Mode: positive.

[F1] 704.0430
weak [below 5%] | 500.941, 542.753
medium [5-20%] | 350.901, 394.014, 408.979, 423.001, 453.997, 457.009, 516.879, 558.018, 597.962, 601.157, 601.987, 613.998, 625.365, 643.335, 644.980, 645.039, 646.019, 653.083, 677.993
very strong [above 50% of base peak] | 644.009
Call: Ion C19H22ClF3N3O20+; neutral C19H21ClF3N3O20, RDBE 9; structure open. Retention 3.3 min.
Peak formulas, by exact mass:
- 646.019: C16H19ClF2N3O20+ loss of C3H3F

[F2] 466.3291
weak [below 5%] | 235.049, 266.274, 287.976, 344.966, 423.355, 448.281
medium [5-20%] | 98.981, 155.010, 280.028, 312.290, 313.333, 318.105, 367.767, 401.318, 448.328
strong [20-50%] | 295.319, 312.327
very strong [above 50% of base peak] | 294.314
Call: Ion C23H49NO6P+, likely [M+H]+ of C23H48NO6P; structure open. Class: Glycerophospholipids. (p = 0.95). Retention 6.7 min.
Peak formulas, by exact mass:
- 312.327: C20H42NO+
- 312.290: C19H38NO2+
- 294.314: C20H40N+
- 155.010: C3H8O5P+
Candidates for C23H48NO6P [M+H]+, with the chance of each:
- CCCCCCCCC=CCCCCCCCCNCCOP(=O)(O)OCC(O)CO (in silico), p=0.09
- none of these, p=0.91

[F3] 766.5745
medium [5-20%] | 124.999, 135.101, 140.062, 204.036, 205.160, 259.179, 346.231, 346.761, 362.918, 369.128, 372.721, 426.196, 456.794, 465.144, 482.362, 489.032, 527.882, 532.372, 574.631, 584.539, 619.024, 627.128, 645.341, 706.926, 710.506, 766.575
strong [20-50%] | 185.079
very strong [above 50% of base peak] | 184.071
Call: [M+H]+ of PC O-36:5, C44H80NO7P (rule-based lipid annotation). Retention 7.0 min.
Peak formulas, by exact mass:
- 766.575: C44H81NO7P+ (precursor)
- 584.539: C39H70NO2+
- 482.362: C24H53NO6P+
- 205.160: C14H21O+
- 135.101: C6H15O3+
- 124.999: C2H6O4P+

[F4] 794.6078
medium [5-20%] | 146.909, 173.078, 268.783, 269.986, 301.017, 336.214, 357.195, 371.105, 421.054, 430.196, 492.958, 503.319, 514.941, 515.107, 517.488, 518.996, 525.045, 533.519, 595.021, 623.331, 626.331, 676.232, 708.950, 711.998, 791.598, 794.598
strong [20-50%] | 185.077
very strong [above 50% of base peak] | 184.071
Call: Level 3: PC O-38:5 | C46H84NO7P | [M+H]+. Retention 10.1 min.

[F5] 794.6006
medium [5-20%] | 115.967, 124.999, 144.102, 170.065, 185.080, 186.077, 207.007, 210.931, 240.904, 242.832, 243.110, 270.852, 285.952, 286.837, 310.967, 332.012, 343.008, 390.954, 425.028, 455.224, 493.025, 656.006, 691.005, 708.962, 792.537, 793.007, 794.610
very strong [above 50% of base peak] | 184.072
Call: Level 3: PC O-38:5 | C46H84NO7P | [M+H]+. Retention 10.2 min.
Peak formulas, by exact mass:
- 794.610: C46H85NO7P+ (precursor)
- 185.080: C9H13O4+
- 184.072: C5H15NO4P+
- 144.102: C7H14NO2+
- 124.999: C2H6O4P+

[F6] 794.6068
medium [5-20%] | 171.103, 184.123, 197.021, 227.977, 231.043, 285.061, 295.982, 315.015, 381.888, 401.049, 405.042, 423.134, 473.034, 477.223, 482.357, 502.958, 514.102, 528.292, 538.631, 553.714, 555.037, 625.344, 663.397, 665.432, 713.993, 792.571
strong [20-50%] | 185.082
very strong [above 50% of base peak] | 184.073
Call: [M+H]+ of PC O-38:5, C46H84NO7P (rule-based lipid annotation). Sum composition; the individual chains are not resolved. Retention 10.2 min.
Peak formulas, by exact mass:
- 197.021: C5H10O6P+
- 185.082: C9H13O4+
- 184.073: C5H15NO4P+
- 171.103: C9H15O3+

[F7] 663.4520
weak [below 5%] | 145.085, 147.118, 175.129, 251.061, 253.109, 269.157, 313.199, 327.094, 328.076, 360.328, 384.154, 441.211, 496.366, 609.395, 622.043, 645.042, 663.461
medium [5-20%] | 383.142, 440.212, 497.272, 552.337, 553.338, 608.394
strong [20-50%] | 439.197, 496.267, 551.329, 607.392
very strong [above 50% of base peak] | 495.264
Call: C42H63O4P, seen as [M+H]+. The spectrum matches Tris(2,4-di-tert-butylphenyl)phosphate, C(C)(C)(C)c1cc(C(C)(C)C)ccc1OP(=O)(Oc1ccc(C(C)(C)C)cc1C(C)(C)C)Oc1ccc(C(C)(C)C)cc1C(C)(C)C (MSI level 2). Class: Organic phosphoric acids and derivatives. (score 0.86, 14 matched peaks). Retention 10.4 min.
Peak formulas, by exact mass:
- 663.461: C42H64O4P+ (precursor)
- 607.392: C38H56O4P+ loss of C4H8
- 551.329: C34H48O4P+
- 495.264: C30H40O4P+
- 383.142: C22H24O4P+

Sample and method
Source: Oculina patagonica
Acquired on: maXis
Sample metadata: setting: 20 °C; treatment: vibrio coculture in membrane; material: coral tissue; method: C18 reversed phase, ESI positive, maXis Q-TOF
Data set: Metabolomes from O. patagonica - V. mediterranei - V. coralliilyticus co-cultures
Tags: Coral, vibrio, Coral bleaching
Accession: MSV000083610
